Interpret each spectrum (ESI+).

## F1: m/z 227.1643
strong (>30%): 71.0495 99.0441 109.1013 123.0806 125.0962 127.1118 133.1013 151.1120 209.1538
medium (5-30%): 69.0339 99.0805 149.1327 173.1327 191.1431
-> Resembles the [M+H]+ spectrum of 7-methylidene-10-oxo-4-propan-2-ylundec-5-enoic acid (C=C(C=CC(CCC(=O)O)C(C)C)CCC(C)=O, m/z 253.1798); the precursor differs by -C2H2. Formula C13H22O3, [M+H]+. The link is tentative. It comes off at 2.6 min.
Peak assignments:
209.1538: C13H21O2+ (H2O lost)
191.1431: C13H19O+ (2 H2O lost)
173.1327: C13H17+ (3 H2O lost)
151.1120: C10H15O+ (C3H8O2 lost)
149.1327: C11H17+ (C2H6O3 lost)
127.1118: C8H15O+
109.1013: C8H13+
99.0441: C5H7O2+
71.0495: C4H7O+

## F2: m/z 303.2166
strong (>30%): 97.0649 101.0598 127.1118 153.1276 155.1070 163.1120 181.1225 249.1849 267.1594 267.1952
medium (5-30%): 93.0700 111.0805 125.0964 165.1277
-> Likely formula C16H30O5 ([M+H]+, ion C16H31O5+). (p = 0.94). It comes off at 2.9 min.
Peak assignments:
267.1952: C16H27O3+ (2 H2O lost)
249.1849: C16H25O2+ (3 H2O lost)
165.1277: C11H17O+
163.1120: C11H15O+
155.1070: C9H15O2+
153.1276: C10H17O+
127.1118: C8H15O+
111.0805: C7H11O+
101.0598: C5H9O2+
97.0649: C6H9O+
93.0700: C7H9+

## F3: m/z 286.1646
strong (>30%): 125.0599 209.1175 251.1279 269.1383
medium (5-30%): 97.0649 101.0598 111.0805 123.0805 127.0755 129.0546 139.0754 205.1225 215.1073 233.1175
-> Likely formula C14H20O5 ([M+NH4]+, ion C14H24NO5+). (p = 0.99). It comes off at 2.7 min.
Peak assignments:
269.1383: C14H21O5+ (NH3 lost)
251.1279: C14H19O4+ (H2O + NH3 lost)
233.1175: C14H17O3+ (2 H2O + NH3 lost)
215.1073: C14H15O2+ (H9NO3 lost)
209.1175: C12H17O3+ (C2H7NO2 lost)
205.1225: C13H17O2+ (CH7NO3 lost)
139.0754: C8H11O2+
129.0546: C6H9O3+
127.0755: C7H11O2+
125.0599: C7H9O2+
111.0805: C7H11O+
101.0598: C5H9O2+
97.0649: C6H9O+
Possible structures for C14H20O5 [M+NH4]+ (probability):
CC1(C2CCC(C3(C)CCC(=O)O3)O2)CCC(=O)O1 47%
something else 53%

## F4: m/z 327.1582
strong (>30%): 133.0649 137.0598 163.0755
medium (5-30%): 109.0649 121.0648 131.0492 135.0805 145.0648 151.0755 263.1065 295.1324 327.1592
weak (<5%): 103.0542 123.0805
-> Ion formula C20H23O4+; adduct and structure open. (p = 1.00). It comes off at 2.6 min.
Peak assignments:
327.1592: C20H23O4+ precursor
295.1324: C19H19O3+ (CH4O lost)
263.1065: C18H15O2+ (C2H8O2 lost)
163.0755: C10H11O2+
151.0755: C9H11O2+
145.0648: C10H9O+
137.0598: C8H9O2+
135.0805: C9H11O+
133.0649: C9H9O+
131.0492: C9H7O+
121.0648: C8H9O+
109.0649: C7H9O+
103.0542: C8H7+

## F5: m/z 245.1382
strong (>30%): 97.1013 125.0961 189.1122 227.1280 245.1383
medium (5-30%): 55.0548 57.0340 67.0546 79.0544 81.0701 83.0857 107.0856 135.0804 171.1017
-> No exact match. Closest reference: Diethyl 2-methyl-3-oxosuccinate, CCOC(=O)C(=O)C(C)C(=O)OCC ([M+H]+ 203.0914), shifted by +42.0470 (+C3H6). So [M+H]+ of C12H20O5. The scaffold is a hypothesis. It comes off at 2.6 min.
Peak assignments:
245.1383: C12H21O5+ precursor
189.1122: C9H17O4+ (C3H4O lost)
171.1017: C9H15O3+ (C3H6O2 lost)
135.0804: C9H11O+
107.0856: C8H11+
97.1013: C7H13+
83.0857: C6H11+
81.0701: C6H9+
79.0544: C6H7+
67.0546: C5H7+
57.0340: C3H5O+
55.0548: C4H7+

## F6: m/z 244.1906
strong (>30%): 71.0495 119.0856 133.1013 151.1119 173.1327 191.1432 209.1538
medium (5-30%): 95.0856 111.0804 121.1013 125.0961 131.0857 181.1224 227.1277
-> Likely formula C13H22O3 ([M+NH4]+, ion C13H26NO3+). (p = 0.95). It comes off at 3.0 min.
Peak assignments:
209.1538: C13H21O2+ (H2O + NH3 lost)
191.1432: C13H19O+ (2 H2O + NH3 lost)
181.1224: C11H17O2+ (C2H9NO lost)
173.1327: C13H17+ (H9NO3 lost)
151.1119: C10H15O+ (C3H11NO2 lost)
131.0857: C10H11+
119.0856: C9H11+
111.0804: C7H11O+
95.0856: C7H11+
71.0495: C4H7O+

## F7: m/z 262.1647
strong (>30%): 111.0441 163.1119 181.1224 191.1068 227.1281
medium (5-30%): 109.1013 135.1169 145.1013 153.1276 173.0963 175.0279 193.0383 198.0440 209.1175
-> Likely formula C12H20O5 ([M+NH4]+, ion C12H24NO5+). (p = 0.98). It comes off at 3.0 min.
Peak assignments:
227.1281: C12H19O4+ (H2O + NH3 lost)
209.1175: C12H17O3+ (2 H2O + NH3 lost)
191.1068: C12H15O2+ (H9NO3 lost)
181.1224: C11H17O2+ (CH7NO3 lost)
173.0963: C12H13O+ (H11NO4 lost)
163.1119: C11H15O+ (CH9NO4 lost)
153.1276: C10H17O+
145.1013: C11H13+
135.1169: C10H15+
111.0441: C6H7O2+
109.1013: C8H13+
Possible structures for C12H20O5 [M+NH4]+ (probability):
4-Oxododecanedioic acid, O=C(O)CCCCCCCC(=O)CCC(=O)O 30%
6-Oxododecanedioic acid, O=C(O)CCCCCC(=O)CCCCC(=O)O 4%
something else 66%

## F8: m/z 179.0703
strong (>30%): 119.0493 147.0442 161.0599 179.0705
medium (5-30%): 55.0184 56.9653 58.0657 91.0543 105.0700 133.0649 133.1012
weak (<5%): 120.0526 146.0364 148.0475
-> Coniferyl aldehyde, C10H10O3, [M+H]+, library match (level 2). SMILES COc1cc(C=CC=O)ccc1O Isomers are not excluded. It comes off at 2.7 min.
Peak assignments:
179.0705: C10H11O3+ precursor
161.0599: C10H9O2+ (H2O lost)
147.0442: C9H7O2+ coumaroyl acylium
133.0649: C9H9O+ (CH2O2 lost)
119.0493: C8H7O+ (C2H4O2 lost)
105.0700: C8H9+ (C2H2O3 lost)
91.0543: C7H7+ benzyl/tropylium
55.0184: C3H3O+

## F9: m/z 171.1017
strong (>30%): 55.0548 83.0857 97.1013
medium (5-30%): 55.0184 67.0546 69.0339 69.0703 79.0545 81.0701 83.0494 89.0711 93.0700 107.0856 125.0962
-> Ion formula C9H15O3+; adduct and structure open. (p = 1.00). It comes off at 2.7 min.
Peak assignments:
107.0856: C8H11+ (CH2O2 + H2O lost)
97.1013: C7H13+ (C2H2O3 lost)
93.0700: C7H9+ (C2H6O3 lost)
83.0857: C6H11+ (C3H4O3 lost)
83.0494: C5H7O+ (C4H8O2 lost)
81.0701: C6H9+ (C3H6O3 lost)
79.0545: C6H7+ (C3H8O3 lost)
69.0703: C5H9+
69.0339: C4H5O+
67.0546: C5H7+
55.0548: C4H7+
55.0184: C3H3O+

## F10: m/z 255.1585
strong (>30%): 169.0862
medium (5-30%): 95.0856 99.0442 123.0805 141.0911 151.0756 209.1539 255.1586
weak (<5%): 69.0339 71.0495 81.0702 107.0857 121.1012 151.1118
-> Ion formula C14H23O4+; adduct and structure open. (p = 1.00). It comes off at 3.0 min.
Peak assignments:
255.1586: C14H23O4+ precursor
209.1539: C13H21O2+ (CH2O2 lost)
169.0862: C9H13O3+ (C5H10O lost)
151.1118: C10H15O+
151.0756: C9H11O2+
141.0911: C8H13O2+
107.0857: C8H11+
99.0442: C5H7O2+
95.0856: C7H11+
81.0702: C6H9+
71.0495: C4H7O+
69.0339: C4H5O+

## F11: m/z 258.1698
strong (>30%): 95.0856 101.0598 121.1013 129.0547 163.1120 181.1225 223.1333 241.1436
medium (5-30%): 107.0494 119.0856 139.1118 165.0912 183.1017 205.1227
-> Ion formula C13H24NO4+; adduct and structure open. (p = 1.00). It comes off at 2.9 min.
Peak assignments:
241.1436: C13H21O4+ (NH3 lost)
223.1333: C13H19O3+ (H2O + NH3 lost)
205.1227: C13H17O2+ (2 H2O + NH3 lost)
183.1017: C10H15O3+ (C3H9NO lost)
181.1225: C11H17O2+ (C2H7NO2 lost)
165.0912: C10H13O2+ (C3H11NO2 lost)
163.1120: C11H15O+ (C2H9NO3 lost)
139.1118: C9H15O+
129.0547: C6H9O3+
119.0856: C9H11+
107.0494: C7H7O+
101.0598: C5H9O2+
95.0856: C7H11+

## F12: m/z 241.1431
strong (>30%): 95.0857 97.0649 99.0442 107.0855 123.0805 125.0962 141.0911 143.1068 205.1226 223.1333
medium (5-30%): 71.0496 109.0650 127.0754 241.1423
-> Best formula C13H20O4 as [M+H]+; not identified further. It comes off at 2.6 min.
Peak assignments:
241.1423: C13H21O4+ precursor
223.1333: C13H19O3+ (H2O lost)
205.1226: C13H17O2+ (2 H2O lost)
143.1068: C8H15O2+ (C5H6O2 lost)
141.0911: C8H13O2+
127.0754: C7H11O2+
109.0650: C7H9O+
107.0855: C8H11+
99.0442: C5H7O2+
97.0649: C6H9O+
95.0857: C7H11+
71.0496: C4H7O+

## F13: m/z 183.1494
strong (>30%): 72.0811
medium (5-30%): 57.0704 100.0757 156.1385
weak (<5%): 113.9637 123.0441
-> Ion formula C10H19N2O+; adduct and structure open. (p = 1.00). It comes off at 2.9 min.
Peak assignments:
156.1385: C9H18NO+ (HCN lost)
100.0757: C5H10NO+ (C5H9N lost)
72.0811: C4H10N+
57.0704: C4H9+

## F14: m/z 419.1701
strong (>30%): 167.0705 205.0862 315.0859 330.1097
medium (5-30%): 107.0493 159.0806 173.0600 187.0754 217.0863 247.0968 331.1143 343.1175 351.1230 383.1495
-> Formula C22H26O8, ion [M+H]+. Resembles syringaresinol (COc1cc(C2OCC3C(c4cc(OC)c(O)c(OC)c4)OCC23)cc(OC)c1O) but not peak for peak; possibly an isomer. It comes off at 2.7 min.
Peak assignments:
351.1230: C21H19O5+ (CH8O3 lost)
343.1175: C19H19O6+ (C3H8O2 lost)
330.1097: C18H18O6+•
315.0859: C17H15O6+
247.0968: C14H15O4+
217.0863: C13H13O3+
205.0862: C12H13O3+
187.0754: C12H11O2+
173.0600: C11H9O2+
167.0705: C9H11O3+
107.0493: C7H7O+

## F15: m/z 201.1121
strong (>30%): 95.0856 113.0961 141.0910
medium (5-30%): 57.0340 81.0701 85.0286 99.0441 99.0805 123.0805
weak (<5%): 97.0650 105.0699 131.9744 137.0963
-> Ion formula C10H17O4+; adduct and structure open. (p = 1.00). It comes off at 3.0 min.
Peak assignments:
141.0910: C8H13O2+ (C2H4O2 lost)
113.0961: C7H13O+ (C3H4O3 lost)
99.0805: C6H11O+
99.0441: C5H7O2+
95.0856: C7H11+
85.0286: C4H5O2+
81.0701: C6H9+
57.0340: C3H5O+

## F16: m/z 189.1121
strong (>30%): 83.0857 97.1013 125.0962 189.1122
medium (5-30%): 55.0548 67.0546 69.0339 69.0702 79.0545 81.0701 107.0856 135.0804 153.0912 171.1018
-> Ion formula C9H17O4+; adduct and structure open. (p = 1.00). It comes off at 2.8 min.
Peak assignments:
189.1122: C9H17O4+ precursor
171.1018: C9H15O3+ (H2O lost)
153.0912: C9H13O2+ (2 H2O lost)
135.0804: C9H11O+ (3 H2O lost)
107.0856: C8H11+ (CH6O4 lost)
97.1013: C7H13+ (C2H4O4 lost)
83.0857: C6H11+
81.0701: C6H9+
79.0545: C6H7+
69.0702: C5H9+
69.0339: C4H5O+
67.0546: C5H7+
55.0548: C4H7+

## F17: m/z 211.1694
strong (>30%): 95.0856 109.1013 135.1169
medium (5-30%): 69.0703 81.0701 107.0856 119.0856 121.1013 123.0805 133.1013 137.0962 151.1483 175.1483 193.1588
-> Ion formula C13H23O2+; adduct and structure open. (p = 1.00). It comes off at 2.7 min.
Peak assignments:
193.1588: C13H21O+ (H2O lost)
175.1483: C13H19+ (2 H2O lost)
151.1483: C11H19+ (C2H4O2 lost)
137.0962: C9H13O+ (C4H10O lost)
135.1169: C10H15+ (C3H8O2 lost)
109.1013: C8H13+
107.0856: C8H11+
95.0856: C7H11+
81.0701: C6H9+
69.0703: C5H9+

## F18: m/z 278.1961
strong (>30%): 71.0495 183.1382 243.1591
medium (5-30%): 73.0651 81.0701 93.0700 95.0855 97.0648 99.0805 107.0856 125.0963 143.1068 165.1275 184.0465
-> Likely formula C13H24O5 ([M+NH4]+, ion C13H28NO5+). (p = 0.98). It comes off at 2.7 min.
Peak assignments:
243.1591: C13H23O4+ (H2O + NH3 lost)
183.1382: C11H19O2+ (C2H9NO3 lost)
165.1275: C11H17O+
143.1068: C8H15O2+
107.0856: C8H11+
99.0805: C6H11O+
97.0648: C6H9O+
95.0855: C7H11+
93.0700: C7H9+
81.0701: C6H9+
73.0651: C4H9O+
71.0495: C4H7O+

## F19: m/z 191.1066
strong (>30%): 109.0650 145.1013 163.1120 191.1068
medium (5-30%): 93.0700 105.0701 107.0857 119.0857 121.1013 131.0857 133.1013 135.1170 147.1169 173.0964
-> Ion formula C12H15O2+; adduct and structure open. (p = 1.00). It comes off at 3.0 min.
Peak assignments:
191.1068: C12H15O2+ precursor
173.0964: C12H13O+ (H2O lost)
163.1120: C11H15O+ (CO lost)
147.1169: C11H15+ (CO2 lost)
145.1013: C11H13+ (CH2O2 lost)
135.1170: C10H15+ (C2O2 lost)
131.0857: C10H11+ (C2H4O2 lost)
119.0857: C9H11+ (C3H4O2 lost)
109.0650: C7H9O+ (C5H6O lost)
107.0857: C8H11+ (C4H4O2 lost)
105.0701: C8H9+ (C4H6O2 lost)
93.0700: C7H9+ (C5H6O2 lost)

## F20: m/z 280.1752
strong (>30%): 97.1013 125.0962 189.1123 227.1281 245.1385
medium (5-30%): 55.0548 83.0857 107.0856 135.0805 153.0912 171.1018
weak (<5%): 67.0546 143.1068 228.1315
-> Likely formula C12H22O6 ([M+NH4]+, ion C12H26NO6+). (p = 1.00). It comes off at 2.6 min.
Peak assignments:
245.1385: C12H21O5+ (H2O + NH3 lost)
227.1281: C12H19O4+ (2 H2O + NH3 lost)
189.1123: C9H17O4+ (C3H9NO2 lost)
171.1018: C9H15O3+
153.0912: C9H13O2+
143.1068: C8H15O2+
135.0805: C9H11O+
107.0856: C8H11+
97.1013: C7H13+
83.0857: C6H11+
67.0546: C5H7+
55.0548: C4H7+

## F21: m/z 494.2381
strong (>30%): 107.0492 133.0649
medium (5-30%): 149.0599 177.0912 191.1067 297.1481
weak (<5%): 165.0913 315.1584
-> Level 2: 1,7-bis(4-hydroxyphenyl)-5-[(2R,3R,4S,5S,6R)-3,4,5-trihydroxy-6-(hydroxymethyl)oxan-2-yl]oxyheptan-3-one | C25H32O9 | [M+NH4]+ | O=C(CCc1ccc(O)cc1)CC(CCc1ccc(O)cc1)OC1OC(CO)C(O)C(O)C1O No standard was run, so an isomer is possible. It comes off at 2.9 min.
Peak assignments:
315.1584: C19H23O4+
297.1481: C19H21O3+
191.1067: C12H15O2+
177.0912: C11H13O2+
165.0913: C10H13O2+
149.0599: C9H9O2+
133.0649: C9H9O+
107.0492: C7H7O+

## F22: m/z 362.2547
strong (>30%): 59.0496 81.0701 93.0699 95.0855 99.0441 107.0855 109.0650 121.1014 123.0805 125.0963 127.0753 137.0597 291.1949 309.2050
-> Likely formula C18H32O6 ([M+NH4]+, ion C18H36NO6+). (p = 0.98). It comes off at 2.9 min.
Peak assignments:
309.2050: C18H29O4+ (2 H2O + NH3 lost)
291.1949: C18H27O3+ (H9NO3 lost)
137.0597: C8H9O2+
127.0753: C7H11O2+
109.0650: C7H9O+
107.0855: C8H11+
99.0441: C5H7O2+
95.0855: C7H11+
93.0699: C7H9+
81.0701: C6H9+
59.0496: C3H7O+
Possible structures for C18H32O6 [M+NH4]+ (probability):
delta14-10-PhytoF, CCC(O)C=CC1OC(C(O)CCCCCCCC(=O)O)CC1O 6%
delta14-9-PhytoF, CCC(O)C=CC(O)C1CC(O)C(CCCCCCCC(=O)O)O1 5%
FA 18:2+4O, CCC(O)C1CC(O)C(C=CC(O)CCCCCCCC(=O)O)O1 4%
something else 85%

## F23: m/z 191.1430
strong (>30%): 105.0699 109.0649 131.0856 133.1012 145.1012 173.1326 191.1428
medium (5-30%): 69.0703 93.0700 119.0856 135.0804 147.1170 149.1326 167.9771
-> Ion formula C13H19O+; adduct and structure open. (p = 1.00). It comes off at 3.1 min.
Peak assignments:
191.1428: C13H19O+ precursor
173.1326: C13H17+ (H2O lost)
149.1326: C11H17+ (C2H2O lost)
147.1170: C11H15+ (C2H4O lost)
145.1012: C11H13+ (C2H6O lost)
135.0804: C9H11O+ (C4H8 lost)
131.0856: C10H11+ (C3H8O lost)
119.0856: C9H11+ (C4H8O lost)
109.0649: C7H9O+ (C6H10 lost)
105.0699: C8H9+ (C5H10O lost)
93.0700: C7H9+ (C6H10O lost)
69.0703: C5H9+

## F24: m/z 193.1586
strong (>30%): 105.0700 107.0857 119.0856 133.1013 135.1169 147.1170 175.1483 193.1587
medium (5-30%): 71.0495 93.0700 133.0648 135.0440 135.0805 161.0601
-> Ion formula C13H21O+; adduct and structure open. (p = 1.00). It comes off at 2.9 min.
Peak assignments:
193.1587: C13H21O+ precursor
175.1483: C13H19+ (H2O lost)
147.1170: C11H15+ (C2H6O lost)
135.1169: C10H15+ (C3H6O lost)
135.0805: C9H11O+ (C4H10 lost)
119.0856: C9H11+ (C4H10O lost)
107.0857: C8H11+ (C5H10O lost)
105.0700: C8H9+ (C5H12O lost)
93.0700: C7H9+
71.0495: C4H7O+

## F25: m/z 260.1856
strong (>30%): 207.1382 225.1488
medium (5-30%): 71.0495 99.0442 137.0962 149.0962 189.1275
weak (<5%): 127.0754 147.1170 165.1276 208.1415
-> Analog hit: a known compound | CC(C)(O)C1CC=C(CCO)C(O)C1 | [M+NH4]+ | delta +42.0106 | +C2H2O. That gives C13H22O4 ([M+NH4]+). The link is tentative. It comes off at 2.7 min.
Peak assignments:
225.1488: C13H21O3+ (H2O + NH3 lost)
207.1382: C13H19O2+ (2 H2O + NH3 lost)
189.1275: C13H17O+ (H9NO3 lost)
165.1276: C11H17O+ (C2H9NO3 lost)
149.0962: C10H13O+
147.1170: C11H15+
137.0962: C9H13O+

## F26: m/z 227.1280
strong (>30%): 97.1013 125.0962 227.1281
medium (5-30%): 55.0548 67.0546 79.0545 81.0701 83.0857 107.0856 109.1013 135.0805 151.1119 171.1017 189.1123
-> Ion formula C12H19O4+; adduct and structure open. (p = 1.00). It comes off at 2.6 min.
Peak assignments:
227.1281: C12H19O4+ precursor
189.1123: C9H17O4+ (C3H2 lost)
171.1017: C9H15O3+ (C3H4O lost)
151.1119: C10H15O+ (C2H4O3 lost)
135.0805: C9H11O+ (C3H8O3 lost)
109.1013: C8H13+
107.0856: C8H11+
97.1013: C7H13+
83.0857: C6H11+
81.0701: C6H9+
79.0545: C6H7+
67.0546: C5H7+
55.0548: C4H7+

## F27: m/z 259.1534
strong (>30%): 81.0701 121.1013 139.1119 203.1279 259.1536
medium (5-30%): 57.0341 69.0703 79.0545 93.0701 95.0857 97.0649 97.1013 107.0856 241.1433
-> Tentative composition C13H23O5+. (p = 0.88). It comes off at 3.0 min.
Peak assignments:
259.1536: C13H23O5+ precursor
241.1433: C13H21O4+ (H2O lost)
203.1279: C10H19O4+ (C3H4O lost)
139.1119: C9H15O+
107.0856: C8H11+
97.1013: C7H13+
97.0649: C6H9O+
95.0857: C7H11+
93.0701: C7H9+
81.0701: C6H9+
79.0545: C6H7+
69.0703: C5H9+
57.0341: C3H5O+
Possible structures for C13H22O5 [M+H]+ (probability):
10-(oxiran-2-ylmethoxy)-10-oxodecanoic acid, O=C(O)CCCCCCCCC(=O)OCC1CO1 25%
something else 75%

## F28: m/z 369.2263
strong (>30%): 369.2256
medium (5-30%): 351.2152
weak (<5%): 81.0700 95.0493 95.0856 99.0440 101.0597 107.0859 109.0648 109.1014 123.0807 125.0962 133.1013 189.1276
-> Tentative composition C20H33O6+. (p = 0.62). It comes off at 2.6 min.
Peak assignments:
369.2256: C20H33O6+ precursor
351.2152: C20H31O5+ (H2O lost)
189.1276: C13H17O+
109.1014: C8H13+
109.0648: C7H9O+
107.0859: C8H11+
101.0597: C5H9O2+
99.0440: C5H7O2+
95.0856: C7H11+
95.0493: C6H7O+
81.0700: C6H9+

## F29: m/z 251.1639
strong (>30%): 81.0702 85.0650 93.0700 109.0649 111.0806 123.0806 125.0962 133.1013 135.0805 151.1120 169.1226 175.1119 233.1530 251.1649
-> Ion formula C15H23O3+; adduct and structure open. (p = 1.00). It comes off at 2.6 min.
Peak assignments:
251.1649: C15H23O3+ precursor
233.1530: C15H21O2+ (H2O lost)
175.1119: C12H15O+ (C3H8O2 lost)
169.1226: C10H17O2+ (C5H6O lost)
151.1120: C10H15O+
135.0805: C9H11O+
111.0806: C7H11O+
109.0649: C7H9O+
93.0700: C7H9+
85.0650: C5H9O+
81.0702: C6H9+

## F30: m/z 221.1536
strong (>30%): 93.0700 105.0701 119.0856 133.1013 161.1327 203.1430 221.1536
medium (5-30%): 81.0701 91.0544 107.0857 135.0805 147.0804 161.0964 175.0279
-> Ion formula C14H21O2+; adduct and structure open. (p = 1.00). It comes off at 3.0 min.
Peak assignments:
221.1536: C14H21O2+ precursor
203.1430: C14H19O+ (H2O lost)
161.1327: C12H17+ (C2H4O2 lost)
161.0964: C11H13O+ (C3H8O lost)
147.0804: C10H11O+ (C4H10O lost)
135.0805: C9H11O+ (C5H10O lost)
119.0856: C9H11+
107.0857: C8H11+
105.0701: C8H9+
93.0700: C7H9+
91.0544: C7H7+
81.0701: C6H9+

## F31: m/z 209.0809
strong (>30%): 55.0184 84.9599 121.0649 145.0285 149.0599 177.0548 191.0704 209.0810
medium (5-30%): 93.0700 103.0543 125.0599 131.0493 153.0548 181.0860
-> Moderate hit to Sinapaldehyde, COc1cc(C=CC=O)cc(OC)c1O; C11H12O4 as [M+H]+. The formula is firmer than the structure. It comes off at 2.7 min.
Peak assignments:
209.0810: C11H13O4+ precursor
191.0704: C11H11O3+ (H2O lost)
177.0548: C10H9O3+ (CH4O lost)
153.0548: C8H9O3+ (C3H4O lost)
149.0599: C9H9O2+ (C2H4O2 lost)
145.0285: C9H5O2+ (C2H8O2 lost)
131.0493: C9H7O+ (C2H6O3 lost)
121.0649: C8H9O+ (C3H4O3 lost)
103.0543: C8H7+
93.0700: C7H9+
55.0184: C3H3O+

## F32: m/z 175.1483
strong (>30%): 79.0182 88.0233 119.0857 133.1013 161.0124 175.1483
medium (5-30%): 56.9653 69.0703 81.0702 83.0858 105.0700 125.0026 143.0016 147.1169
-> Ion formula C13H19+; adduct and structure open. (p = 0.99). It comes off at 2.7 min.
Peak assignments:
175.1483: C13H19+ precursor
147.1169: C11H15+ (C2H4 lost)
119.0857: C9H11+ (C4H8 lost)
105.0700: C8H9+ (C5H10 lost)
83.0858: C6H11+ (C7H8 lost)
81.0702: C6H9+ (C7H10 lost)
69.0703: C5H9+

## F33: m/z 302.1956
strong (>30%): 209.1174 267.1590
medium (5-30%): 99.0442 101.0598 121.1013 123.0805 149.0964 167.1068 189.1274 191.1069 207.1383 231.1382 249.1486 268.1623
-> Ion formula C15H28NO5+; adduct and structure open. (p = 1.00). It comes off at 2.7 min.
Peak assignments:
267.1590: C15H23O4+ (H2O + NH3 lost)
249.1486: C15H21O3+ (2 H2O + NH3 lost)
231.1382: C15H19O2+ (H9NO3 lost)
209.1174: C12H17O3+ (C3H11NO2 lost)
207.1383: C13H19O2+ (C2H9NO3 lost)
191.1069: C12H15O2+
189.1274: C13H17O+
167.1068: C10H15O2+
149.0964: C10H13O+
101.0598: C5H9O2+
99.0442: C5H7O2+

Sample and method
Organism or sample type: Homo sapiens
MS platform: Q Exactive
Study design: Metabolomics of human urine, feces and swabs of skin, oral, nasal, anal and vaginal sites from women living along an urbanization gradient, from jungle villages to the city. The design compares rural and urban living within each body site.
Material: anal region
Method: C18 positive ESI, Q Exactive
Extract: ethanol-water (9:1)
Clinical group: healthy
Project: Amerindians UrbanizationGradient
MassIVE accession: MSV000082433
